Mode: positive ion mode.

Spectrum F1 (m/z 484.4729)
above 50% of base peak:
466.4624 [C30H60NO2+ (loss of H2O)]
15-50%:
284.2952 [C18H38NO+] 200.2017 [C12H26NO+] 467.4656 266.2847 [C18H36N+] 60.0449 [C2H6NO+] 95.0857 [C7H11+] 81.0701 [C6H9+]
4-15%:
256.2639 [C16H34NO+] 228.2326 [C14H30NO+] 67.0546 [C5H7+] 285.2986 109.1015 [C8H13+] 83.0858 [C6H11+] 302.3058 [C18H40NO2+] 70.0655 [C4H8N+] 97.1014 [C7H13+] 267.2883 57.0704 [C4H9+] 69.0703 [C5H9+] 448.4523 [C30H58NO+ (loss of 2 H2O)] 238.2531 [C16H32N+] 201.2054 71.0859 [C5H11+] 254.2846 [C17H36N+] 283.2825 484.4708 [precursor] 123.1172 [C9H15+]
What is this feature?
Likely formula C30H61NO3 ([M+H]+, ion C30H62NO3+). Likely class: Sphingolipids. RT 6.6 min.

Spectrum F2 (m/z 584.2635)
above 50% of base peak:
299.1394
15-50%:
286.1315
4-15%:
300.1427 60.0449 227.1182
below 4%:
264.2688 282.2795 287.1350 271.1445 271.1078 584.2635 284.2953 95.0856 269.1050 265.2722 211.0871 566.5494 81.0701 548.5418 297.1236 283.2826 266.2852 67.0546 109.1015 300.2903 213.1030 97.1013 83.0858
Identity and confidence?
Not annotated. RT 6.6 min.

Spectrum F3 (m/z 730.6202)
above 50% of base peak:
313.2741 [C19H37O3+] 117.0550 [C5H9O3+]
15-50%:
314.2774 57.0704 [C4H9+] 95.0857 [C7H11+]
4-15%:
71.0859 [C5H11+] 57.0340 [C3H5O+] 81.0701 [C6H9+] 85.1014 [C6H13+] 109.1015 [C8H13+] 83.0858 [C6H11+] 59.0497 [C3H7O+] 266.2845 [C18H36N+] 239.2373 [C16H31O+] 97.1014 [C7H13+] 123.1172 [C9H15+] 552.5378 [C35H70NO3+] 69.0703 [C5H9+] 67.0546 [C5H7+] 264.2686 [C18H34N+] 257.2479 [C16H33O2+]
below 4%:
118.0584 284.2953 570.5462 135.0657 60.0449 89.0598 117.0914
Best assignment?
Formula only (level 4): C42H83NO8, [M+H]+. RT 6.7 min.

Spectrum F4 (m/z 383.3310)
above 50% of base peak:
383.3315 [precursor]
4-15%:
247.2423 [C18H31+] 81.0701 [C6H9+] 95.0857 [C7H11+] 135.1174 [C10H15+] 163.1484 [C12H19+] 161.0963 [C11H13O+] 109.1016 [C8H13+] 175.1124 [C12H15O+] 97.0650 [C6H9O+] 107.0858 [C8H11+] 149.1329 [C11H17+] 121.1016 [C9H13+] 69.0703 83.0858 [C6H11+]
below 4%:
97.1014 [C7H13+] 93.0700 [C7H9+] 57.0705 123.1173 [C9H15+] 163.1122 [C11H15O+] 248.2459 149.0967 [C10H13O+] 71.0859 191.1802 [C14H23+] 338.3424 111.1171 177.1642 [C13H21+] 67.0546
Identity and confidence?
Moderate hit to Cholest-4,6-Dien-3-One, CC(C)CCCC(C)C1CCC2C3C=CC4=CC(=O)CCC4(C)C3CCC12C; C27H42O as [M+H]+. The formula is firmer than the structure. Could also be CC(C)CCCC(C)C1CCC2C3=CC=C4CC(=O)CCC4(C)C3CCC21C. Class: Lipids and lipid-like molecules > Steroids and steroid derivatives. RT 6.7 min.

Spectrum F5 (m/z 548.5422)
above 50% of base peak:
264.2690 [C18H34N+]
15-50%:
292.3002 [C20H38N+] 265.2724
4-15%:
282.2795 [C18H36NO+] 252.2690 [C17H34N+] 250.2533 [C17H32N+] 82.0653 [C5H8N+] 293.3034
below 4%:
236.2376 95.0856 60.0449 81.0701 56.0500 67.0547 548.5425 [precursor] 310.3106 280.3003 283.2828 57.0704 93.0700 253.2724 121.1015 79.0545 83.0857 284.2955 251.2566 69.0703 109.1016
Annotation?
[M+H-H2O]+ of Cer 18:1;O2/18:0, C36H71NO3 (rule-based lipid annotation). Double-bond positions are not determined. RT 6.8 min.

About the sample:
Species: Mus musculus
Instrument: Q-Exactive
Preparation in this study: Fecal pellets extracted in 50:50 methanol-water, dried, resuspended; Vanquish UPLC with C18 Kinetex column, Q Exactive, water/acetonitrile with 0.1% formic acid.
Material: feces
Dataset: assorted dataset
MassIVE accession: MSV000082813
